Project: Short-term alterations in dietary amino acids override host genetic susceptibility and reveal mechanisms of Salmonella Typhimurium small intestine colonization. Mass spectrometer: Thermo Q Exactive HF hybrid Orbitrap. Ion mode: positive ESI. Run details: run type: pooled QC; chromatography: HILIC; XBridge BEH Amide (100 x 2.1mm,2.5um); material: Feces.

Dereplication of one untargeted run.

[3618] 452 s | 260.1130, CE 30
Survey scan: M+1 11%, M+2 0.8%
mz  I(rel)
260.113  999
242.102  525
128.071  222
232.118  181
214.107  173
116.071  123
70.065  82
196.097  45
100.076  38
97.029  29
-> The ion is C11H18NO6+. Likely class: Carboxylic acids and derivatives. Estimated probability 1.00.
Annotated peaks: 70.065 C4H8N+ loss of C7H10O6; 97.029 C5H5O2+ loss of C6H13NO4; 100.076 C5H10NO+ loss of C6H8O5; 116.071 C5H10NO2+ loss of C6H8O4; 128.071 C6H10NO2+ loss of C5H8O4; 196.097 C10H14NO3+ loss of CH2O2 + H2O; 214.107 C10H16NO4+ loss of CH2O2; 232.118 C10H18NO5+ loss of CO; 242.102 C11H16NO5+ loss of H2O; 260.113 C11H18NO6+ (precursor)

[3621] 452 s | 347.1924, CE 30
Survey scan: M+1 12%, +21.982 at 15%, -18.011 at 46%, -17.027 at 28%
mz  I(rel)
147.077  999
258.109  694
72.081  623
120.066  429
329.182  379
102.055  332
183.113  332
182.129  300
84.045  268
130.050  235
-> Ion C14H27N4O6+, likely [M+H]+ of C14H26N4O6; structure open. Estimated probability 0.99.
Annotated peaks: 72.081 C4H10N+; 84.045 C4H6NO+; 102.055 C4H8NO2+; 120.066 C4H10NO3+; 130.050 C5H8NO3+; 147.077 C5H11N2O3+; 182.129 C9H16N3O+ loss of C5H11NO5; 183.113 C9H15N2O2+ loss of C5H12N2O4; 258.109 C10H16N3O5+ loss of C4H11NO; 329.182 C14H25N4O5+ loss of H2O

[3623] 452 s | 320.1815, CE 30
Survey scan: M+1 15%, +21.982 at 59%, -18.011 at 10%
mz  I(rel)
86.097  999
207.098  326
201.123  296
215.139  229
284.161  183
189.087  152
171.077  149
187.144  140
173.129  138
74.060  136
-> Ion C13H26N3O6+, likely [M+H]+ of C13H25N3O6; structure open. Likely class: Polypeptides. Estimated probability 0.96.
Annotated peaks: 74.060 C3H8NO+; 86.097 C5H12N+; 171.077 C7H11N2O3+ loss of C6H15NO3; 173.129 C8H17N2O2+ loss of C5H9NO4; 187.144 C9H19N2O2+ loss of C4H7NO4; 189.087 C7H13N2O4+ loss of C6H13NO2; 201.123 C9H17N2O3+ loss of C4H9NO3; 207.098 C7H15N2O5+ loss of C6H11NO; 215.139 C10H19N2O3+ loss of C3H7NO3; 284.161 C13H22N3O4+ loss of 2 H2O
Structure candidates for C13H25N3O6 [M+H]+, most likely first: Leu-Ser-Thr, CC(C)CC(N)C(=O)NC(CO)C(=O)NC(C(=O)O)C(C)O 0.21; Ile-Ser-Thr, CCC(C)C(N)C(=O)NC(CO)C(=O)NC(C(=O)O)C(C)O 0.04; not listed 0.75

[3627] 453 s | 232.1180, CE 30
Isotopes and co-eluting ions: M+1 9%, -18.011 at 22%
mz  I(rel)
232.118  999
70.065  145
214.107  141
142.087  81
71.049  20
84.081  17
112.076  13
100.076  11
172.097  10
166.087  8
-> The ion is C10H18NO5+. Estimated probability 1.00.
Annotated peaks: 70.065 C4H8N+ loss of C6H10O5; 71.049 C4H7O+ loss of C6H11NO4; 84.081 C5H10N+ loss of C5H8O5; 100.076 C5H10NO+ loss of C5H8O4; 112.076 C6H10NO+ loss of C4H8O4; 142.087 C7H12NO2+ loss of C3H6O3; 166.087 C9H12NO2+ loss of CH6O3; 172.097 C8H14NO3+ loss of C2H4O2; 214.107 C10H16NO4+ loss of H2O; 232.118 C10H18NO5+ (precursor)

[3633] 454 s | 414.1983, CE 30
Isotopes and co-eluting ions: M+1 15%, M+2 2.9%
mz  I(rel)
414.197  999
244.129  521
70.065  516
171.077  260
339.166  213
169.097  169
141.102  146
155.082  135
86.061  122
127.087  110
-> Ion C17H28N5O7+, likely [M+H]+ of C17H27N5O7; structure open. Estimated probability 0.95.
Annotated peaks: 70.065 C4H8N+; 86.061 C4H8NO+; 127.087 C6H11N2O+; 141.102 C7H13N2O+; 155.082 C7H11N2O2+; 169.097 C8H13N2O2+; 171.077 C7H11N2O3+; 244.129 C10H18N3O4+ loss of C7H10N2O3; 339.166 C15H23N4O5+ loss of C2H5NO2; 414.197 C17H28N5O7+ (precursor)
Structure candidates for C17H27N5O7 [M+H]+, most likely first: CC(NC(=O)C1CCCN1C(=O)CNC(=O)C1CC(O)CN1)C(=O)NCC(=O)O (in silico) 0.17; not listed 0.83

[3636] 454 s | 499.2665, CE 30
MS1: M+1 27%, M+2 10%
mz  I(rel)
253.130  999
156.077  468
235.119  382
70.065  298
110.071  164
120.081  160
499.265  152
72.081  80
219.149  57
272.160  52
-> The ion is C25H35N6O5+. Estimated probability 1.00.
Annotated peaks: 70.065 C4H8N+; 72.081 C4H10N+; 110.071 C5H8N3+; 120.081 C8H10N+; 156.077 C6H10N3O2+; 219.149 C13H19N2O+; 235.119 C11H15N4O2+; 253.130 C11H17N4O3+; 272.160 C12H22N3O4+; 499.265 C25H35N6O5+ (precursor)

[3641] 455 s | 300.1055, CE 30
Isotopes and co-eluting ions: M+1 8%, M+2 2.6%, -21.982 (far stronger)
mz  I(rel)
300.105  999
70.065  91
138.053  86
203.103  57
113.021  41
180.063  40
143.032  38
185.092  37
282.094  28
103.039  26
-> Ion C11H19NNaO7+, likely [M+Na]+ of C11H19NO7; structure open. Estimated probability 0.98.
Annotated peaks: 70.065 C4H8N+; 103.039 C4H7O3+ loss of C7H12NNaO4; 113.021 C3H6NaO3+ loss of C8H13NO4; 138.053 C5H9NNaO2+ loss of C6H10O5; 143.032 C4H8NaO4+ loss of C7H11NO3; 180.063 C7H11NNaO3+ loss of C4H8O4; 282.094 C11H17NNaO6+ loss of H2O; 300.105 C11H19NNaO7+ (precursor)
Structure candidates for C11H19NO7 [M+Na]+, most likely first: O=C(CN1CCCC1C(=O)O)C(O)C(O)C(O)CO 0.11; O=C(O)C1CCCN1C1C(O)OC(CO)C(O)C1O 0.09; N-(1-Deoxy-1-fructosyl)proline, O=C(O)C1CCCN1CC1(O)OC(CO)C(O)C1O 0.04; O=C(O)C1CCCN1C1(CO)OC(CO)C(O)C1O 0.04; not listed 0.72

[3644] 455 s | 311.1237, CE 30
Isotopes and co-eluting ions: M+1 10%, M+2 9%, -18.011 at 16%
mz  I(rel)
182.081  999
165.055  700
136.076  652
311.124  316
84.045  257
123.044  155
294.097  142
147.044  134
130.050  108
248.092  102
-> Glutamyltyrosine, C14H18N2O6, [M+H]+, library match (level 2). SMILES NC(CCC(O)=NC(Cc1ccc(O)cc1)C(=O)O)C(=O)O.
Annotated peaks: 84.045 C4H6NO+; 123.044 C7H7O2+ loss of C7H12N2O4; 130.050 C5H8NO3+ loss of C9H11NO3; 136.076 C8H10NO+ tyrosine immonium; 147.044 C9H7O2+ loss of C5H12N2O4; 165.055 C9H9O3+ (*C(Cc1ccc(O)cc1)C(=O)O); 182.081 C9H12NO3+ loss of C5H7NO3; 248.092 C13H14NO4+ loss of CH5NO2; 294.097 C14H16NO6+ loss of NH3; 311.124 C14H19N2O6+ (precursor)

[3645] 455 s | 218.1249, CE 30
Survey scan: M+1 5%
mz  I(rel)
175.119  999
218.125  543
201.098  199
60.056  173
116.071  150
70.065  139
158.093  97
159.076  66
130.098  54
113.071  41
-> Ion C7H16N5O3+, likely [M+H]+ of C7H15N5O3; structure open. Estimated probability 1.00.
Annotated peaks: 70.065 C4H8N+ loss of C3H8N4O3; 113.071 C5H9N2O+ loss of C2H7N3O2; 116.071 C5H10NO2+ loss of C2H6N4O; 130.098 C5H12N3O+ loss of C2H4N2O2; 158.093 C6H12N3O2+ loss of CH4N2O; 159.076 C6H11N2O3+ loss of CH5N3; 175.119 C6H15N4O2+ loss of HNCO; 201.098 C7H13N4O3+ loss of NH3; 218.125 C7H16N5O3+ (precursor)
Structure candidates for C7H15N5O3 [M+H]+, most likely first: NC(=O)NC(CCCN=C(N)N)C(=O)O 0.49; not listed 0.51

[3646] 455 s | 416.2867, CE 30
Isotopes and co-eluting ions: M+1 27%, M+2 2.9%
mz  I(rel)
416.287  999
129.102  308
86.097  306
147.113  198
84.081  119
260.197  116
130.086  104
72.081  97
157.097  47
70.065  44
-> Ion C19H38N5O5+, likely [M+H]+ of C19H37N5O5; structure open. Likely class: Polypeptides. Estimated probability 0.99.
Annotated peaks: 70.065 C4H8N+; 72.081 C4H10N+; 84.081 C5H10N+; 86.097 C5H12N+; 129.102 C6H13N2O+; 130.086 C6H12NO2+; 147.113 C6H15N2O2+; 157.097 C7H13N2O2+; 260.197 C12H26N3O3+ loss of C7H12N2O2; 416.287 C19H38N5O5+ (precursor)

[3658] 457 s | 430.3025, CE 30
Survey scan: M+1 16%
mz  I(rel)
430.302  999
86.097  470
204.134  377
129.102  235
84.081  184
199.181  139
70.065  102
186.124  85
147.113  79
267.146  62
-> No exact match. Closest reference: isoleucylisoleucyllysine, CCC(C)C(N)C(=O)NC(C(=O)NC(CCCCN)C(=O)O)C(C)CC ([M+H]+ 373.2809), shifted by +57.0215 (+C2H3NO). So [M+H]+ of C20H39N5O5. The scaffold is a hypothesis.
Annotated peaks: 70.065 C4H8N+; 84.081 C5H10N+; 86.097 C5H12N+; 129.102 C6H13N2O+; 147.113 C6H15N2O2+; 186.124 C8H16N3O2+; 199.181 C11H23N2O+; 204.134 C8H18N3O3+; 430.302 C20H40N5O5+ (precursor)

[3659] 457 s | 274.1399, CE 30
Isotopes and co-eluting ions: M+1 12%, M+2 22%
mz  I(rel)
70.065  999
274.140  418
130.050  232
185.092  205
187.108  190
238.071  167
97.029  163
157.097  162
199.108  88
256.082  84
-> Ion C11H20N3O5+, likely [M+H]+ of C11H19N3O5; structure open. Estimated probability 1.00.
Annotated peaks: 70.065 C4H8N+; 97.029 C5H5O2+ loss of C6H15N3O3; 130.050 C5H8NO3+ loss of C6H12N2O2; 157.097 C7H13N2O2+ loss of C4H7NO3; 185.092 C8H13N2O3+ loss of C3H7NO2; 187.108 C8H15N2O3+ loss of C3H5NO2; 199.108 C9H15N2O3+ loss of C2H5NO2; 274.140 C11H20N3O5+ (precursor)

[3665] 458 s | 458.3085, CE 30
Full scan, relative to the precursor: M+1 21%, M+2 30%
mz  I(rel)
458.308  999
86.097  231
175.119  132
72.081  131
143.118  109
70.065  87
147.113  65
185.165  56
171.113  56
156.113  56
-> Ion C20H40N7O5+, likely [M+H]+ of C20H39N7O5; structure open. Estimated probability 0.96.
Annotated peaks: 70.065 C4H8N+; 72.081 C4H10N+; 86.097 C5H12N+; 143.118 C7H15N2O+; 147.113 C6H15N2O2+; 156.113 C7H14N3O+; 171.113 C8H15N2O2+; 175.119 C6H15N4O2+; 185.165 C10H21N2O+; 458.308 C20H40N7O5+ (precursor)

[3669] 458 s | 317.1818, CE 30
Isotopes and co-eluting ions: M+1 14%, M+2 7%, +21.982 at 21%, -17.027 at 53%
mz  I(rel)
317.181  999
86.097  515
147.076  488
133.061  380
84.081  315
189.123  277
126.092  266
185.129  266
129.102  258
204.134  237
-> Ion C13H25N4O5+, likely [M+H]+ of C13H24N4O5; structure open. Estimated probability 0.93.
Annotated peaks: 84.081 C5H10N+; 86.097 C5H12N+; 126.092 C7H12NO+ loss of C6H13N3O4; 129.102 C6H13N2O+ loss of C7H12N2O4; 133.061 C4H9N2O3+ loss of C9H16N2O2; 147.076 C5H11N2O3+ loss of C8H14N2O2; 185.129 C9H17N2O2+ loss of C4H8N2O3; 189.123 C8H17N2O3+ loss of C5H8N2O2; 204.134 C8H18N3O3+ loss of C5H7NO2; 317.181 C13H25N4O5+ (precursor)
Structure candidates for C13H24N4O5 [M+H]+, most likely first: Gly-Ile-Gln, CCC(C)C(NC(=O)CN)C(=O)NC(CCC(N)=O)C(=O)O 0.09; Gly-Leu-Gln, CC(C)CC(NC(=O)CN)C(=O)NC(CCC(N)=O)C(=O)O 0.05; Leu-Ala-Asn, CC(C)CC(N)C(=O)NC(C)C(=O)NC(CC(N)=O)C(=O)O 0.04; not listed 0.82

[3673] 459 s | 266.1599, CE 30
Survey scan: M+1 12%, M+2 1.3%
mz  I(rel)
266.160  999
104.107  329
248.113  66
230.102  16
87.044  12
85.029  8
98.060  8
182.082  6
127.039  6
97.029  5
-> The ion is C11H24NO6+. Likely class: Organooxygen compounds. Estimated probability 1.00.
Annotated peaks: 104.107 C5H14NO+ loss of C6H10O5; 266.160 C11H24NO6+ (precursor)

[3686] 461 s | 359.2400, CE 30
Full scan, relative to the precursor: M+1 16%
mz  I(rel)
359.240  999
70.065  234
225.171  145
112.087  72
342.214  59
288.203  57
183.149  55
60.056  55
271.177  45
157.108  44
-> Ion C15H31N6O4+, likely [M+H]+ of C15H30N6O4; structure open. Estimated probability 0.97.
Annotated peaks: 70.065 C4H8N+; 112.087 C5H10N3+; 157.108 C6H13N4O+; 183.149 C10H19N2O+ loss of C5H12N4O3; 225.171 C11H21N4O+ loss of C4H10N2O3; 271.177 C12H23N4O3+ loss of C3H8N2O; 288.203 C12H26N5O3+ loss of C3H5NO; 342.214 C15H28N5O4+ loss of NH3; 359.240 C15H31N6O4+ (precursor)
Structure candidates for C15H30N6O4 [M+H]+, most likely first: Arg-Leu-Ala, CC(C)CC(NC(=O)C(N)CCCN=C(N)N)C(=O)NC(C)C(=O)O 0.16; Arg-Ile-Ala, CCC(C)C(NC(=O)C(N)CCCN=C(N)N)C(=O)NC(C)C(=O)O 0.09; not listed 0.75

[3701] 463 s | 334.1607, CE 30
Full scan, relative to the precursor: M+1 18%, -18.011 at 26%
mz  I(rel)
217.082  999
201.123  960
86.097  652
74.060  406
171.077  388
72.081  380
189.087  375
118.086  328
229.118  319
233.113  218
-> Ion C13H24N3O7+, likely [M+H]+ of C13H23N3O7; structure open. Estimated probability 0.96.
Annotated peaks: 72.081 C4H10N+; 74.060 C3H8NO+; 86.097 C5H12N+; 118.086 C5H12NO2+; 171.077 C7H11N2O3+ loss of C6H13NO4; 189.087 C7H13N2O4+ loss of C6H11NO3; 201.123 C9H17N2O3+ loss of C4H7NO4; 217.082 C8H13N2O5+ loss of C5H11NO2; 229.118 C10H17N2O4+ loss of C3H7NO3; 233.113 C9H17N2O5+ loss of C4H7NO2
Structure candidates for C13H23N3O7 [M+H]+, most likely first: Thr-Asp-Val, CC(C)C(NC(=O)C(CC(=O)O)NC(=O)C(N)C(C)O)C(=O)O 0.30; Asp-Thr-Val, CC(C)C(NC(=O)C(NC(=O)C(N)CC(=O)O)C(C)O)C(=O)O 0.05; not listed 0.65

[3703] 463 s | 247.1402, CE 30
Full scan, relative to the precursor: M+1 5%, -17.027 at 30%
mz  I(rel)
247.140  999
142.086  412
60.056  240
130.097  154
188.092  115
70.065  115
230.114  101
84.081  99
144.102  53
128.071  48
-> Ion C9H19N4O4+, likely [M+H]+ of C9H18N4O4; structure open. Estimated probability 0.96.
Annotated peaks: 70.065 C4H8N+ loss of C5H11N3O4; 84.081 C5H10N+ loss of C4H9N3O4; 128.071 C6H10NO2+ loss of C3H9N3O2; 130.097 C5H12N3O+ loss of C4H7NO3; 142.086 C7H12NO2+ loss of C2H7N3O2; 144.102 C7H14NO2+ loss of C2H5N3O2; 188.092 C8H14NO4+ loss of CH5N3; 230.114 C9H16N3O4+ loss of NH3; 247.140 C9H19N4O4+ (precursor)
Structure candidates for C9H18N4O4 [M+H]+, most likely first: Octopine, CC(NC(CCCNC(=N)N)C(=O)O)C(=O)O 0.46; not listed 0.54

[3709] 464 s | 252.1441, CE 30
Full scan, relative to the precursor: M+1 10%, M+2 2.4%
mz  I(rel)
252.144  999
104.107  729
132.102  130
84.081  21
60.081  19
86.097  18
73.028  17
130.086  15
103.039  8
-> Ion formula probably C10H22NO6+. Estimated probability 0.80.
Annotated peaks: 104.107 C5H14NO+ loss of C5H8O5; 132.102 C6H14NO2+ loss of C4H8O4; 252.144 C10H22NO6+ (precursor)

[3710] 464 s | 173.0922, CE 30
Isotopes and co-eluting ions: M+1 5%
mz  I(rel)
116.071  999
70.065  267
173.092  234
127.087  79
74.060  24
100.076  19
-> [M+H]+ of C7H12N2O3: Glycyl-L-proline, NCC(=O)N1CCCC1C(=O)O, or an isomer much like it. Likely class: Carboxylic acids and derivatives. Estimated probability 0.90.
Annotated peaks: 70.065 C4H8N+ loss of C3H5NO3; 116.071 C5H10NO2+ loss of C2H3NO; 127.087 C6H11N2O+ loss of CH2O2; 173.092 C7H13N2O3+ (precursor)
Structure candidates for C7H12N2O3 [M+H]+, most likely first: Glycyl-L-proline, NCC(=O)N1CCCC1C(=O)O 0.90; not listed 0.10

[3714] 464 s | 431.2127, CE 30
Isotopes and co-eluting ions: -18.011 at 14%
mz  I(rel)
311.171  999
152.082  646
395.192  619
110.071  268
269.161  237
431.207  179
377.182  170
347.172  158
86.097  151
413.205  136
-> Ion C18H31N4O8+, likely [M+H]+ of C18H30N4O8; structure open. Estimated probability 0.95.
Annotated peaks: 86.097 C5H12N+; 110.071 C5H8N3+; 152.082 C7H10N3O+; 269.161 C12H21N4O3+ loss of C6H10O5; 311.171 C14H23N4O4+ loss of C4H8O4; 347.172 C17H23N4O4+ loss of CH8O4; 377.182 C18H25N4O5+ loss of 3 H2O; 395.192 C18H27N4O6+ loss of 2 H2O
Structure candidates for C18H30N4O8 [M+H]+, most likely first: CC(C)CC(NC(=O)C(Cc1c[nH]cn1)NCC1(O)OC(CO)C(O)C1O)C(=O)O (in silico) 0.10; CC(C)CC(NC(=O)C(Cc1cnc[nH]1)NC1OC(CO)C(O)C(O)C1O)C(=O)O 0.06; not listed 0.84

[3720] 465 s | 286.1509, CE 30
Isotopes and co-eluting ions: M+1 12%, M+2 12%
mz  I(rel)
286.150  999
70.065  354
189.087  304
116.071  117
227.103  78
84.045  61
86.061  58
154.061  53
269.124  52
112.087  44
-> Ion C11H20N5O4+, likely [M+H]+ of C11H19N5O4; structure open. Estimated probability 0.78.
Annotated peaks: 70.065 C4H8N+; 84.045 C4H6NO+; 86.061 C4H8NO+; 112.087 C5H10N3+ loss of C6H10N2O4; 116.071 C5H10NO2+ loss of C6H10N4O2; 154.061 C6H8N3O2+ loss of C5H12N2O2; 189.087 C7H13N2O4+ loss of C4H7N3; 227.103 C10H15N2O4+ loss of CH5N3; 269.124 C11H17N4O4+ loss of NH3; 286.150 C11H20N5O4+ (precursor)
Structure candidates for C11H19N5O4 [M+H]+, most likely first: NC(N)=NCCCC(NC(=O)C1CCC(=O)N1)C(=O)O 0.07; cyclo(L-arginyl-glutamyl), N=C(N)NCCCC1NC(=O)C(CCC(=O)O)NC1=O 0.06; not listed 0.87

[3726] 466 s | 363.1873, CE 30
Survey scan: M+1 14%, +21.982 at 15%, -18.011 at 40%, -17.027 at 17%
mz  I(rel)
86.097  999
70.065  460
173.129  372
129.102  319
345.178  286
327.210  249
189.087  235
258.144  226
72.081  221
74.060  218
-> Ion C14H27N4O7+, likely [M+H]+ of C14H26N4O7; structure open. Estimated probability 0.99.
Annotated peaks: 70.065 C4H8N+; 72.081 C4H10N+; 74.060 C3H8NO+; 86.097 C5H12N+; 129.102 C6H13N2O+; 173.129 C8H17N2O2+ loss of C6H10N2O5; 189.087 C7H13N2O4+ loss of C7H14N2O3; 345.178 C14H25N4O6+ loss of H2O
Structure candidates for C14H26N4O7 [M+H]+, most likely first: CC(C)CC(N)C(=O)NCC(=O)NC(CO)C(=O)NC(CO)C(=O)O (in silico) 0.10; not listed 0.90

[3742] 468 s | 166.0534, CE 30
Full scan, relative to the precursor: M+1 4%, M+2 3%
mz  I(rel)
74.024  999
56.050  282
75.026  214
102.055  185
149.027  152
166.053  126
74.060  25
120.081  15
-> Neutral formula C5H11NO3S ([M+H]+); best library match Methionine sulfoxide, SMILES CS(=O)CCC(N)C(=O)O.
Annotated peaks: 56.050 C3H6N+ loss of C2H6O3S; 74.024 C2H4NO2+ loss of C3H8OS; 74.060 C3H8NO+ loss of C2H4O2S; 102.055 C4H8NO2+ (*CCC(N)C(=O)O); 149.027 C5H9O3S+ loss of NH3; 166.053 C5H12NO3S+ (precursor)

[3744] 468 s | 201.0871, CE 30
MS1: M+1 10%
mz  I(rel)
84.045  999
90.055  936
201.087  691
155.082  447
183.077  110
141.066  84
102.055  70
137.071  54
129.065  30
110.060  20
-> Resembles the [M+H]+ spectrum of Pyroglutamylglycine (O=C(O)CNC(=O)C1CCC(=O)N1, m/z 187.0713); the precursor differs by +CH2. Formula C8H12N2O4, [M+H]+. Likely change: one more CH2 (methylated form or homolog). The scaffold is a hypothesis.
Annotated peaks: 84.045 C4H6NO+ loss of C4H7NO3; 90.055 C3H8NO2+ loss of C5H5NO2; 110.060 C6H8NO+ loss of C2H5NO3; 137.071 C7H9N2O+ loss of CH2O2 + H2O; 141.066 C6H9N2O2+ loss of C2H4O2; 155.082 C7H11N2O2+ loss of CH2O2; 183.077 C8H11N2O3+ loss of H2O; 201.087 C8H13N2O4+ (precursor)

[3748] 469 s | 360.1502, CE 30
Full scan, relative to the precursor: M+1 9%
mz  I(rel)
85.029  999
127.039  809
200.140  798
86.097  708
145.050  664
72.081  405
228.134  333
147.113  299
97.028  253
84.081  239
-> The ion is C12H26NO11+. Estimated probability 0.97.
Annotated peaks: 72.081 C4H10N+; 84.081 C5H10N+; 85.029 C4H5O2+; 86.097 C5H12N+; 97.028 C5H5O2+; 127.039 C6H7O3+; 145.050 C6H9O4+

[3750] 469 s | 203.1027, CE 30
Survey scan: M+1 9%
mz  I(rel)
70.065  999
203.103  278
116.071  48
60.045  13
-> Ion C8H15N2O4+, likely [M+H]+ of C8H14N2O4; structure open. Estimated probability 1.00.
Annotated peaks: 70.065 C4H8N+ loss of C4H7NO4; 116.071 C5H10NO2+ loss of C3H5NO2; 203.103 C8H15N2O4+ (precursor)

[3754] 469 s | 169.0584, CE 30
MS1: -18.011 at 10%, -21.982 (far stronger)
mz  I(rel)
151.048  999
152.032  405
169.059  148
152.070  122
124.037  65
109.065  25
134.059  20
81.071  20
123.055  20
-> [M+Na]+ of C5H10N2O3: Glutamine, NC(=O)CCC(N)C(=O)O. Likely class: Carboxylic acids and derivatives. Estimated probability 0.93.
Annotated peaks: 124.037 C4H7NNaO2+ loss of CH3NO; 151.048 C5H8N2NaO2+ loss of H2O; 152.032 C5H7NNaO3+ loss of NH3; 169.059 C5H10N2NaO3+ (precursor)
Structure candidates for C5H10N2O3 [M+Na]+, most likely first: Glutamine, NC(=O)CCC(N)C(=O)O 0.93; not listed 0.07

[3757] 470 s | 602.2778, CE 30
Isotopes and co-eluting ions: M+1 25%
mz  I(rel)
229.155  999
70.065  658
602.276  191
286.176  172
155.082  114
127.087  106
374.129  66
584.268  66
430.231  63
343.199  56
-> Ion C24H40N7O11+, likely [M+H]+ of C24H39N7O11; structure open. Estimated probability 0.94.
Annotated peaks: 70.065 C4H8N+; 127.087 C6H11N2O+; 155.082 C7H11N2O2+; 229.155 C11H21N2O3+; 286.176 C13H24N3O4+; 584.268 C24H38N7O10+ loss of H2O; 602.276 C24H40N7O11+ (precursor)

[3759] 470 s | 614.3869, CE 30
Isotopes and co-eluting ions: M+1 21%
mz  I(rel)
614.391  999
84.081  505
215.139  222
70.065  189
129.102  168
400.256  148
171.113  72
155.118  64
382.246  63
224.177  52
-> Ion C28H52N7O8+, likely [M+H]+ of C28H51N7O8; structure open. Estimated probability 0.94.
Annotated peaks: 70.065 C4H8N+; 84.081 C5H10N+; 129.102 C6H13N2O+; 155.118 C8H15N2O+; 171.113 C8H15N2O2+; 215.139 C10H19N2O3+; 224.177 C12H22N3O+; 382.246 C18H32N5O4+; 400.256 C18H34N5O5+; 614.391 C28H52N7O8+ (precursor)

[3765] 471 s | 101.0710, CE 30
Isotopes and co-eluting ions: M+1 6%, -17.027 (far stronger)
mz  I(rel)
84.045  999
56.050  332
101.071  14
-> The ion is C4H9N2O+. Estimated probability 1.00.
Annotated peaks: 56.050 C3H6N+ loss of CH3NO; 84.045 C4H6NO+ loss of NH3; 101.071 C4H9N2O+ (precursor)

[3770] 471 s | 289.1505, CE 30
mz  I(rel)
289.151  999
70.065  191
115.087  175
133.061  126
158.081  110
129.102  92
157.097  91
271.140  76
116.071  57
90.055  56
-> Ion C11H21N4O5+, likely [M+H]+ of C11H20N4O5; structure open. Estimated probability 0.96.
Annotated peaks: 70.065 C4H8N+; 90.055 C3H8NO2+ loss of C8H13N3O3; 115.087 C5H11N2O+ loss of C6H10N2O4; 116.071 C5H10NO2+ loss of C6H11N3O3; 129.102 C6H13N2O+ loss of C5H8N2O4; 133.061 C4H9N2O3+ loss of C7H12N2O2; 157.097 C7H13N2O2+ loss of C4H8N2O3; 158.081 C7H12NO3+ loss of C4H9N3O2; 271.140 C11H19N4O4+ loss of H2O; 289.151 C11H21N4O5+ (precursor)

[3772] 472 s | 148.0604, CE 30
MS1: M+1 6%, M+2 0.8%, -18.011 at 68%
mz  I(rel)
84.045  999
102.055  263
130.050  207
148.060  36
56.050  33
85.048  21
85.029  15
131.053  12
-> Level 2: glutamic acid | C5H9NO4 | [M+H]+ | NC(CCC(=O)O)C(=O)O.
Annotated peaks: 56.050 C3H6N+ loss of C2H4O4; 84.045 C4H6NO+ loss of CH2O2 + H2O; 85.029 C4H5O2+ loss of CH5NO2; 102.055 C4H8NO2+ loss of CH2O2; 130.050 C5H8NO3+ loss of H2O; 148.060 C5H10NO4+ (precursor)

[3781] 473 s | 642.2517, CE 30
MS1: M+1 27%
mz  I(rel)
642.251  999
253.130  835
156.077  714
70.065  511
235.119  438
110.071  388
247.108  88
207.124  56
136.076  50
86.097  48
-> Ion C29H36N7O10+, likely [M+H]+ of C29H35N7O10; structure open. Estimated probability 0.97.
Annotated peaks: 70.065 C4H8N+; 86.097 C5H12N+; 110.071 C5H8N3+; 136.076 C8H10NO+; 156.077 C6H10N3O2+; 207.124 C10H15N4O+; 247.108 C13H15N2O3+; 253.130 C11H17N4O3+; 642.251 C29H36N7O10+ (precursor)
Structure candidates for C29H35N7O10 [M+H]+, most likely first: O=C(O)CC(NC(=O)C(Cc1ccc(O)cc1)NC(=O)C1CCC(=O)N1)C(=O)N1CCCC1C(=O)NC(Cc1cnc[nH]1)C(=O)O (in silico) 0.15; O=C(O)CC(NC(=O)C1CCC(=O)N1)C(=O)NC(Cc1ccc(O)cc1)C(=O)N1CCCC1C(=O)NC(Cc1cnc[nH]1)C(=O)O (in silico) 0.08; not listed 0.77

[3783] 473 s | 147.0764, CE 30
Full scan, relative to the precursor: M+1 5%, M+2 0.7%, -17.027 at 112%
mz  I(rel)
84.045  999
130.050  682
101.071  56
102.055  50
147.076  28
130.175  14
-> [M+H]+ of C5H10N2O3: Glutamine, NC(=O)CCC(N)C(=O)O. Likely class: Carboxylic acids and derivatives. Estimated probability 0.91.
Annotated peaks: 84.045 C4H6NO+ loss of CH5NO2; 101.071 C4H9N2O+ loss of CH2O2; 102.055 C4H8NO2+ loss of CH3NO; 130.050 C5H8NO3+ loss of NH3; 147.076 C5H11N2O3+ (precursor)
Structure candidates for C5H10N2O3 [M+H]+, most likely first: Glutamine, NC(=O)CCC(N)C(=O)O 0.91; not listed 0.09

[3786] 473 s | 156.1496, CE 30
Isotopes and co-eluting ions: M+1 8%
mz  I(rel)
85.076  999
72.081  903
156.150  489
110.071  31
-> Ion C8H18N3+, likely [M+H]+ of C8H17N3; structure open. Estimated probability 0.96.
Annotated peaks: 72.081 C4H10N+ loss of C4H8N2; 85.076 C4H9N2+ loss of C4H9N; 156.150 C8H18N3+ (precursor)

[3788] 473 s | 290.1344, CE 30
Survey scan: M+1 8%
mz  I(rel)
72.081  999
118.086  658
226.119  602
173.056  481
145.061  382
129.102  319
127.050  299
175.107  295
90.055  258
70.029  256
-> Ion C11H20N3O6+, likely [M+H]+ of C11H19N3O6; structure open. Estimated probability 0.97.
Annotated peaks: 70.029 C3H4NO+; 72.081 C4H10N+; 90.055 C3H8NO2+; 118.086 C5H12NO2+ loss of C6H8N2O4; 127.050 C5H7N2O2+ loss of C6H13NO4; 129.102 C6H13N2O+ loss of C5H7NO5; 145.061 C5H9N2O3+ loss of C6H11NO3; 173.056 C6H9N2O4+ loss of C5H11NO2; 175.107 C7H15N2O3+ loss of C4H5NO3; 226.119 C10H16N3O3+ loss of CH2O2 + H2O
Structure candidates for C11H19N3O6 [M+H]+, most likely first: Asp-Gly-Val, CC(C)C(NC(=O)CNC(=O)C(N)CC(=O)O)C(=O)O 0.14; CC(C)C(NC(=O)CNC(=O)CC(N)C(=O)O)C(=O)O (in silico) 0.04; not listed 0.82

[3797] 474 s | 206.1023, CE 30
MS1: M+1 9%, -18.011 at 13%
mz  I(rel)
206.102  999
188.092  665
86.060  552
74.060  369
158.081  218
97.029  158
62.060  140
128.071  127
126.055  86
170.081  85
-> The ion is C8H16NO5+. Estimated probability 0.99.
Annotated peaks: 62.060 C2H8NO+ loss of C6H8O4; 74.060 C3H8NO+ loss of C5H8O4; 86.060 C4H8NO+ loss of C4H8O4; 97.029 C5H5O2+ loss of C3H11NO3; 126.055 C6H8NO2+ loss of C2H8O3; 128.071 C6H10NO2+ loss of C2H6O3; 158.081 C7H12NO3+ loss of CH4O2; 170.081 C8H12NO3+ loss of 2 H2O; 188.092 C8H14NO4+ loss of H2O; 206.102 C8H16NO5+ (precursor)
